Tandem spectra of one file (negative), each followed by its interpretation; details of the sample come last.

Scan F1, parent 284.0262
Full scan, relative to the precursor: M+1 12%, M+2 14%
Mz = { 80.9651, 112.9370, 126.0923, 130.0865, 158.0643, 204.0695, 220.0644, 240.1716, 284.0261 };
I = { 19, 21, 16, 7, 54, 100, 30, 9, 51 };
label = ["HO3S-", "HO3S2- loss of C8H13NO3", "C7H12NO- loss of CH2O5S2", "C6H12NO2- loss of C2H2O4S2", "C7H12NOS- loss of CH2O5S", "C8H14NO3S- loss of SO3", "C8H14NO4S- loss of O2S", "", "C8H14NO6S2- (precursor)"]
Annotation?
Likely formula C8H15NO6S2 ([M-H]-, ion C8H14NO6S2-). Class: Carboxylic acids and derivatives. (p = 0.98). It comes off at 3.2 min. Energy setting: 30.
Candidates for C8H15NO6S2 [M-H]-, with the chance of each: 3-methyl-2-[(2-sulfosulfanylacetyl)amino]pentanoic acid, CCC(C)C(NC(=O)CSS(=O)(=O)O)C(=O)O (0.14); other (0.86)

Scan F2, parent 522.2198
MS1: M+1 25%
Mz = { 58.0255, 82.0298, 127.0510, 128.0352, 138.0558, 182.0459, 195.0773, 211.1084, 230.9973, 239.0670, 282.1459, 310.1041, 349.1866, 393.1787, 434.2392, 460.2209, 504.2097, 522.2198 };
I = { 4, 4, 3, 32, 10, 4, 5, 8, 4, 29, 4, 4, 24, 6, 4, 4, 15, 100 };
label = ["", "C4H4NO-", "C5H7N2O2-", "C5H6NO3-", "C7H8NO2-", "", "C9H11N2O3-", "C10H15N2O3-", "", "C10H11N2O5-", "C13H20N3O4-", "C13H16N3O6-", "", "", "C21H32N5O5- loss of C2O4", "", "C23H30N5O8- loss of H2O", "C23H32N5O9- (precursor)"]
Annotation?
Likely formula C23H33N5O9 ([M-H]-, ion C23H32N5O9-). Class: Polypeptides. (p = 0.99). It comes off at 3.1 min. Energy setting: 30.
Candidates for C23H33N5O9 [M-H]-, with the chance of each: CC(NC(=O)C(CCC(=O)O)NC(=O)C1CCC(=O)N1)C(=O)N1CCCC1C(=O)N1CCCC1C(=O)O (in silico) (0.18); other (0.82)

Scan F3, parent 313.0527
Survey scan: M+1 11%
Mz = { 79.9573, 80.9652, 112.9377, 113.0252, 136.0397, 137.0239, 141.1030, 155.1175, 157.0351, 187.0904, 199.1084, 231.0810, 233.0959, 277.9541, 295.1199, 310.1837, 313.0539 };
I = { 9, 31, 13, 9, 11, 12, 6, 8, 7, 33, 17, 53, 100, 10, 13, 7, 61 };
label = ["", "HO3S-", "HO3S2-", "", "C7H6NO2- loss of C2H11NO4S2", "C7H5O3- loss of C2H12N2O3S2", "C7H13N2O- loss of C2H4O5S2", "", "", "C8H15N2OS- loss of CH2O5S", "C9H15N2O3- loss of H2O3S2", "C9H15N2O3S- loss of H2O3S", "C9H17N2O3S- loss of SO3", "", "", "", "C9H17N2O6S2- (precursor)"]
What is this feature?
Ion formula C9H17N2O6S2-; adduct and structure open. Class: Carboxylic acids and derivatives. (p = 1.00). It comes off at 3.3 min. Energy setting: 30.

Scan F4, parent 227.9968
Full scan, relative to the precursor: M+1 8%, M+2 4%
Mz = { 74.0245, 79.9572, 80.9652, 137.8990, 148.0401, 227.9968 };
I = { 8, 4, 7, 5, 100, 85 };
label = ["", "", "HO3S- loss of C8H5NO2", "", "C8H6NO2- loss of SO3", "C8H6NO5S- (precursor)"]
Annotation?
Likely formula C8H7NO5S ([M-H]-, ion C8H6NO5S-). (p = 0.96). It comes off at 3.2 min. Energy setting: 30.
Candidates for C8H7NO5S [M-H]-, with the chance of each: (2-oxo-1,3-dihydroindol-5-yl) hydrogen sulfate, O=C1Cc2cc(OS(=O)(=O)O)ccc2N1 (0.24); (5-hydroxy-1H-indol-6-yl) hydrogen sulfate, O=S(=O)(O)Oc1cc2[nH]ccc2cc1O (0.06); 5,6-dihydroxyindole-1-sulfonic acid, O=S(=O)(O)n1ccc2cc(O)c(O)cc21 (0.05); other (0.65)

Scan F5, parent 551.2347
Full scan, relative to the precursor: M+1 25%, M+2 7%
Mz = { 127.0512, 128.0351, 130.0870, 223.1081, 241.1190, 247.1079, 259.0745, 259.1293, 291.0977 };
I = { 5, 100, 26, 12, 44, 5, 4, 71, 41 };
label = ["C5H7N2O2-", "C5H6NO3-", "C6H12NO2-", "C11H15N2O3-", "C11H17N2O4-", "C13H15N2O3-", "", "C11H19N2O5-", "C14H15N2O5-"]
Annotation?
Ion formula C25H35N4O10-; adduct and structure open. (p = 1.00). It comes off at 3.2 min. Energy setting: 30.

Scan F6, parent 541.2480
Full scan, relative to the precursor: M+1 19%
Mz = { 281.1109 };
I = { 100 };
label = ["C11H18N2NaO5-"]
Which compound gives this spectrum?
Ion formula C22H38N4NaO10-; adduct and structure open. This ion alone may not settle the call. (p = 0.97). It comes off at 3.2 min. Energy setting: 30.

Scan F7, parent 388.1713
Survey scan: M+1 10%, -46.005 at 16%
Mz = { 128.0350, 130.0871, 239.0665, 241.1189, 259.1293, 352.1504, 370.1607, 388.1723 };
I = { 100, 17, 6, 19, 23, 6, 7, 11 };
label = ["C5H6NO3-", "C6H12NO2-", "C10H11N2O5- loss of C6H15NO3", "C11H17N2O4- loss of C5H9NO4", "C11H19N2O5- loss of C5H7NO3", "C16H22N3O6- loss of 2 H2O", "C16H24N3O7- loss of H2O", "C16H26N3O8- (precursor)"]
Which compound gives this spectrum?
Ion formula C16H26N3O8-; adduct and structure open. Class: Carboxylic acids and derivatives. (p = 1.00). It comes off at 3.2 min. Energy setting: 30.

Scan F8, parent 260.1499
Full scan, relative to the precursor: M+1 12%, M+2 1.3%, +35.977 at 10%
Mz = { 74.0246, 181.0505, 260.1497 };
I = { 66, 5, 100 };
label = ["C2H4NO2- loss of C10H18O3", "", "C12H22NO5- (precursor)"]
What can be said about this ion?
Ion formula C12H22NO5-; adduct and structure open. Class: Carboxylic acids and derivatives. (p = 1.00). It comes off at 3.3 min. Energy setting: 30.

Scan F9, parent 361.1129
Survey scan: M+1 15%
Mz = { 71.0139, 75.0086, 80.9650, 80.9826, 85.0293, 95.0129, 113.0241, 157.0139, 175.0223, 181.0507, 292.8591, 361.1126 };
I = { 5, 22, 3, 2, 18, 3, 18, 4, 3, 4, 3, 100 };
label = ["C3H3O2-", "C2H3O3-", "", "HO5-", "C4H5O2-", "C5H3O2-", "C5H5O3-", "C6H5O5-", "", "C9H9O4- loss of C6H12O6", "", "C15H21O10- (precursor)"]
Which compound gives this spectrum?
Ion formula probably C15H21O10-. (p = 0.69). It comes off at 3.1 min. Energy setting: 30.

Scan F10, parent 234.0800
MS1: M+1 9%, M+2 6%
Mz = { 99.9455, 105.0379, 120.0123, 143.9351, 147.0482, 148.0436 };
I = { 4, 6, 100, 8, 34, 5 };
label = ["", "C4H9OS- loss of C5H7NO3", "C3H6NO2S- loss of C6H10O2", "", "C6H11O2S- loss of C3H5NO2", "C5H10NO2S- loss of C4H6O2"]
Which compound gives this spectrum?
Likely formula C9H17NO4S ([M-H]-, ion C9H16NO4S-). Class: Carboxylic acids and derivatives. (p = 0.99). It comes off at 3.2 min. Energy setting: 30.

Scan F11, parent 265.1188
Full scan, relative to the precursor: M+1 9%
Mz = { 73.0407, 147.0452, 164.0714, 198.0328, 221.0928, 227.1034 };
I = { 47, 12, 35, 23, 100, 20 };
label = ["C2H5N2O- loss of C11H12O3", "C9H7O2- loss of C4H10N2O2", "C9H10NO2- loss of C4H7NO2", "", "C11H13N2O3- loss of C2H4O", "C10H15N2O4- loss of C3H2"]
Annotation?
H-Thr-Phe-OH, CC(O)C(N)C(=O)NC(Cc1ccccc1)C(=O)O or a close isomer (C13H18N2O4, [M-H]-). Class: Carboxylic acids and derivatives. (p = 0.92). It comes off at 3.1 min. Energy setting: 30.
Candidates for C13H18N2O4 [M-H]-, with the chance of each: H-Thr-Phe-OH, CC(O)C(N)C(=O)NC(Cc1ccccc1)C(=O)O (0.92); other (0.08)

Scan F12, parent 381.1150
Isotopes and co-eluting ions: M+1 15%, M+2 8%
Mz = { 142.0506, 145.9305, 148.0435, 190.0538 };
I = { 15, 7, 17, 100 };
label = ["C6H8NO3-", "", "C5H10NO2S-", "C7H12NO3S- loss of C7H13NO3S"]
Annotation?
Ion formula C14H25N2O6S2-; adduct and structure open. Class: Carboxylic acids and derivatives. (p = 1.00). It comes off at 3.2 min. Energy setting: 30.

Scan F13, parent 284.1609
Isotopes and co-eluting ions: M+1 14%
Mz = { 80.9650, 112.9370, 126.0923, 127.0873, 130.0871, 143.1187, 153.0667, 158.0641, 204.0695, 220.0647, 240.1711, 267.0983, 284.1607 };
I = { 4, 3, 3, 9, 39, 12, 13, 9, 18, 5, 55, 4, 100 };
label = ["", "", "C7H12NO- loss of C6H10N2O3", "C6H11N2O- loss of C7H11NO3", "C6H12NO2- loss of C7H10N2O2", "C7H15N2O- loss of C6H7NO3", "C7H9N2O2- loss of C6H13NO2", "", "", "", "C12H22N3O2- loss of CO2", "", "C13H22N3O4- (precursor)"]
What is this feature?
Likely formula C13H23N3O4 ([M-H]-, ion C13H22N3O4-). (p = 0.99). It comes off at 3.2 min. Energy setting: 30.
Candidates for C13H23N3O4 [M-H]-, with the chance of each: Pro-Gly-Ile, CCC(C)C(NC(=O)CNC(=O)C1CCCN1)C(=O)O (0.18); other (0.82)

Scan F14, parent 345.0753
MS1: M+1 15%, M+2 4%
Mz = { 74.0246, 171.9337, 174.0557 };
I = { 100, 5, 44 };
label = ["C2H4NO2-", "", "C10H8NO2- loss of C3H9NO5S"]
Which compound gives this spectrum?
Ion C13H17N2O7S-; neutral C13H18N2O7S, RDBE 6; structure open. It comes off at 3.1 min. Energy setting: 30.

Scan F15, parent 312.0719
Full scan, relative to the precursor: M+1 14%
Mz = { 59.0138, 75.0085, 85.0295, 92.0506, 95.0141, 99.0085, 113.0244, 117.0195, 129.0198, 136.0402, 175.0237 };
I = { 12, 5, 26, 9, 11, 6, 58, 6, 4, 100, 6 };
label = ["C2H3O2-", "C2H3O3-", "C4H5O2-", "C6H6N-", "C5H3O2-", "C4H3O3-", "C5H5O3- loss of C8H9NO5", "C4H5O4- loss of C9H9NO4", "C5H5O4- loss of C8H9NO4", "C7H6NO2- loss of C6H8O6", "C6H7O6- loss of C7H7NO2"]
What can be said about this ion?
Likely formula C13H15NO8 ([M-H]-, ion C13H14NO8-). Class: Organooxygen compounds. (p = 0.96). It comes off at 3.3 min. Energy setting: 30.

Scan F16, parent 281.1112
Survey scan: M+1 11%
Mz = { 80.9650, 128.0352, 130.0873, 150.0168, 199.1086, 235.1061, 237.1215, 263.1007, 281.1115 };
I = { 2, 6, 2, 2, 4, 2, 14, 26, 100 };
label = ["", "C5H6NO3- loss of C6H12NNaO2", "C6H12NO2- loss of C5H6NNaO3", "C5H5NNaO3- loss of C6H13NO2", "C9H15N2O3- loss of C2H3NaO2", "C10H16N2NaO3- loss of CH2O2", "C10H18N2NaO3- loss of CO2", "C11H16N2NaO4- loss of H2O", "C11H18N2NaO5- (precursor)"]
What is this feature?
Ion formula C11H18N2NaO5-; adduct and structure open. Class: Carboxylic acids and derivatives. This ion alone may not settle the call. (p = 0.98). It comes off at 3.2 min. Energy setting: 30.

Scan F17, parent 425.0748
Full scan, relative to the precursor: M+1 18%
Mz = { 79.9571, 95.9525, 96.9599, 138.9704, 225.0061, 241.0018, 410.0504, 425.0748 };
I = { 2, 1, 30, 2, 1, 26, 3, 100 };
label = ["", "", "HO4S-", "C2H3O5S-", "C6H9O7S-", "C6H9O8S- loss of C9H12O4", "", "C15H21O12S- (precursor)"]
What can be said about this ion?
Likely formula C15H22O12S ([M-H]-, ion C15H21O12S-). Class: Organooxygen compounds. (p = 0.98). It comes off at 3.2 min. Energy setting: 30.
Candidates for C15H22O12S [M-H]-, with the chance of each: COc1cc(OC2OC(COS(=O)(=O)O)C(O)C(O)C2O)cc(OC)c1OC (0.31); other (0.69)

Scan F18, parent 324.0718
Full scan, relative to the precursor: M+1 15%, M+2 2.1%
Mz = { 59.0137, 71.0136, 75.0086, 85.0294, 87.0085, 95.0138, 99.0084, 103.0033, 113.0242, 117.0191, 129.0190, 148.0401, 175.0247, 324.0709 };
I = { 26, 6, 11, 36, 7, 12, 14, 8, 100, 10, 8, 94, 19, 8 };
label = ["C2H3O2-", "C3H3O2-", "C2H3O3-", "C4H5O2-", "C3H3O3-", "C5H3O2-", "C4H3O3-", "C3H3O4-", "C5H5O3-", "C4H5O4-", "C5H5O4- loss of C9H9NO4", "C8H6NO2- loss of C6H8O6", "C6H7O6- loss of C8H7NO2", "C14H14NO8- (precursor)"]
What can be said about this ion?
Likely formula C14H15NO8 ([M-H]-, ion C14H14NO8-). Class: Organooxygen compounds. (p = 0.99). It comes off at 3.2 min. Energy setting: 30.

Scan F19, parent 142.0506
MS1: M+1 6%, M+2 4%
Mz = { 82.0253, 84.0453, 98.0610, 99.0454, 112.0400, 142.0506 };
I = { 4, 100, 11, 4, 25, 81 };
label = ["", "C4H6NO- loss of C2H2O2", "C5H8NO- loss of CO2", "C5H7O2- loss of HNCO", "C5H6NO2- loss of CH2O", "C6H8NO3- (precursor)"]
What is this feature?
Ion formula C6H8NO3-; adduct and structure open. (p = 1.00). It comes off at 3.2 min. Energy setting: 30.

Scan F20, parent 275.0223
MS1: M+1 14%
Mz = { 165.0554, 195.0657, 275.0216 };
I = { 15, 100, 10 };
label = ["C9H9O3- loss of CH2O4S", "C10H11O4- loss of SO3", "C10H11O7S- (precursor)"]
What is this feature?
Likely formula C10H12O7S ([M-H]-, ion C10H11O7S-). (p = 1.00). It comes off at 3.2 min. Energy setting: 30.
Candidates for C10H12O7S [M-H]-, with the chance of each: COc1cc(C(=O)CCO)ccc1OS(=O)(=O)O (in silico) (0.17); other (0.83)

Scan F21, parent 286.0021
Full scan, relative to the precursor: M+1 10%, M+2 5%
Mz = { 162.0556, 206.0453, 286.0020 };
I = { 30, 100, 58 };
label = ["C9H8NO2- loss of CO5S", "C10H8NO4- loss of SO3", "C10H8NO7S- (precursor)"]
Identity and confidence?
Likely formula C10H9NO7S ([M-H]-, ion C10H8NO7S-). (p = 1.00). It comes off at 3.2 min. Energy setting: 30.

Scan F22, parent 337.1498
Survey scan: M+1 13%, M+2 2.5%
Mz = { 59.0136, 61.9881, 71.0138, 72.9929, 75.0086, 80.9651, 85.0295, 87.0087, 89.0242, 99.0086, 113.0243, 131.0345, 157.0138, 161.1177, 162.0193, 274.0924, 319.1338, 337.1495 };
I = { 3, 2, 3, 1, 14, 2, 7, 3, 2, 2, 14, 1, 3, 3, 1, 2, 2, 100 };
label = ["C2H3O2-", "", "C3H3O2-", "C2HO3-", "C2H3O3-", "", "C4H5O2-", "C3H3O3-", "C3H5O3-", "C4H3O3-", "C5H5O3-", "C5H7O4-", "C6H5O5- loss of C8H20O4", "C8H17O3- loss of C6H8O6", "", "", "", "C14H25O9- (precursor)"]
Best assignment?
Ion formula C14H25O9-; adduct and structure open. (p = 1.00). It comes off at 3.1 min. Energy setting: 30.

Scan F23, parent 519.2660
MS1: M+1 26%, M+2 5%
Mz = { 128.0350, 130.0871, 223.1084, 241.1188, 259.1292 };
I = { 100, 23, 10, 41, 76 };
label = ["C5H6NO3-", "C6H12NO2-", "C11H15N2O3-", "C11H17N2O4-", "C11H19N2O5-"]
Which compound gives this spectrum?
Ion formula C22H39N4O10-; adduct and structure open. Class: Carboxylic acids and derivatives. (p = 0.99). It comes off at 3.2 min. Energy setting: 30.

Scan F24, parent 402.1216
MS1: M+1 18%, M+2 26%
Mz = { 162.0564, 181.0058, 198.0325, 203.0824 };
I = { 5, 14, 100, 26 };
label = ["C9H8NO2-", "C9H6ClO2-", "C9H9ClNO2-", "C11H11N2O2- loss of C9H10ClNO2"]
Identity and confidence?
Ion formula C20H21ClN3O4-; adduct and structure open. (p = 0.97). It comes off at 3.1 min. Energy setting: 30.

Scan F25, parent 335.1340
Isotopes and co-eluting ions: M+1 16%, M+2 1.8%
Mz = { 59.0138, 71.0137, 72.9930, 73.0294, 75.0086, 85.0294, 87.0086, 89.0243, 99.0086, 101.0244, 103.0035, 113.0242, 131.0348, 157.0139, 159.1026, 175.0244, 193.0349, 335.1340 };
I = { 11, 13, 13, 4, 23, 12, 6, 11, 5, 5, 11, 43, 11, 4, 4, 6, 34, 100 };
label = ["C2H3O2-", "C3H3O2-", "C2HO3-", "C3H5O2-", "C2H3O3-", "C4H5O2-", "C3H3O3-", "C3H5O3-", "C4H3O3-", "C4H5O3-", "C3H3O4-", "C5H5O3-", "C5H7O4-", "C6H5O5- loss of C8H18O4", "C8H15O3- loss of C6H8O6", "C6H7O6- loss of C8H16O3", "C6H9O7- loss of C8H14O2", "C14H23O9- (precursor)"]
Identity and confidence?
Likely formula C14H24O9 ([M-H]-, ion C14H23O9-). (p = 0.96). It comes off at 3.2 min. Energy setting: 30.

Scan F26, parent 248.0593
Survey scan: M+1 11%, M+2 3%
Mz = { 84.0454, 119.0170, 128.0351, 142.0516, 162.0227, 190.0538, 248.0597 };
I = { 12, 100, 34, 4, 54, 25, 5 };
label = ["C4H6NO- loss of C5H8O4S", "C4H7O2S- loss of C5H7NO3", "C5H6NO3- loss of C4H8O2S", "C6H8NO3- loss of C3H6O2S", "C5H8NO3S- loss of C4H6O2", "C7H12NO3S- loss of C2H2O2", "C9H14NO5S- (precursor)"]
Best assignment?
Ion formula C9H14NO5S-; adduct and structure open. Class: Carboxylic acids and derivatives. (p = 1.00). It comes off at 3.2 min. Energy setting: 30.

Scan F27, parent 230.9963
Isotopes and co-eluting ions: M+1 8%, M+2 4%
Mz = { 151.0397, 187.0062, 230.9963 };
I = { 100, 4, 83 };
label = ["C8H7O3- loss of SO3", "C7H7O4S- loss of CO2", "C8H7O6S- (precursor)"]
What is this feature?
Ion formula C8H7O6S-; adduct and structure open. (p = 1.00). It comes off at 3.2 min. Energy setting: 30.

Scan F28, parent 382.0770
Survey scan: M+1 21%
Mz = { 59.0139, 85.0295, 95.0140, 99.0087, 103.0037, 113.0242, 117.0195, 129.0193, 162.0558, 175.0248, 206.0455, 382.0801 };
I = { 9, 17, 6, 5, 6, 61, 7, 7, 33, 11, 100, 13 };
label = ["C2H3O2-", "C4H5O2-", "C5H3O2-", "C4H3O3-", "C3H3O4-", "C5H5O3-", "C4H5O4-", "C5H5O4-", "C9H8NO2-", "C6H7O6-", "C10H8NO4- loss of C6H8O6", "C16H16NO10- (precursor)"]
Which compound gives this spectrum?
Likely formula C16H17NO10 ([M-H]-, ion C16H16NO10-). Class: Organooxygen compounds. (p = 0.96). It comes off at 3.1 min. Energy setting: 30.
Candidates for C16H17NO10 [M-H]-, with the chance of each: O=C1CCc2cc(C(=O)O)c(OC3OC(C(=O)O)C(O)C(O)C3O)cc2N1 (in silico) (0.08); O=C(O)C1COC(c2ccccc2OC2OC(C(=O)O)C(O)C(O)C2O)=N1 (in silico) (0.04); other (0.88)

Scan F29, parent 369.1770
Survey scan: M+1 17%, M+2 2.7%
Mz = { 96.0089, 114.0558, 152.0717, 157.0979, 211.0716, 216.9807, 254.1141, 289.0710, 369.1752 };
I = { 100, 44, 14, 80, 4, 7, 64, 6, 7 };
label = ["C4H2NO2-", "C5H8NO2-", "C8H10NO2-", "C7H13N2O2-", "C9H11N2O4- loss of C7H14N2O2", "", "C11H16N3O4- loss of C5H9NO2", "", "C16H25N4O6- (precursor)"]
Which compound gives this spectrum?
Ion formula C16H25N4O6-; adduct and structure open. (p = 1.00). It comes off at 3.3 min. Energy setting: 30.

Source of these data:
Species: Mus musculus
Acquired on: Thermo Orbitrap Exploris 120
Study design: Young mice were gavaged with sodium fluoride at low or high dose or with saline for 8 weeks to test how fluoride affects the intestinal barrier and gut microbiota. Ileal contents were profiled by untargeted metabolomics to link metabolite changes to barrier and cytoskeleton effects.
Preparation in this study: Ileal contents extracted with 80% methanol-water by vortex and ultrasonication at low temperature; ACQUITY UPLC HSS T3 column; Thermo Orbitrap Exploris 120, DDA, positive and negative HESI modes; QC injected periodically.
Material: ileal contents
Extract: 80% methanol-water
Treatment: saline control (gavage)
Time: 8 weeks
Dose: 0 mg/kg
Strain: C57BL/6J
Data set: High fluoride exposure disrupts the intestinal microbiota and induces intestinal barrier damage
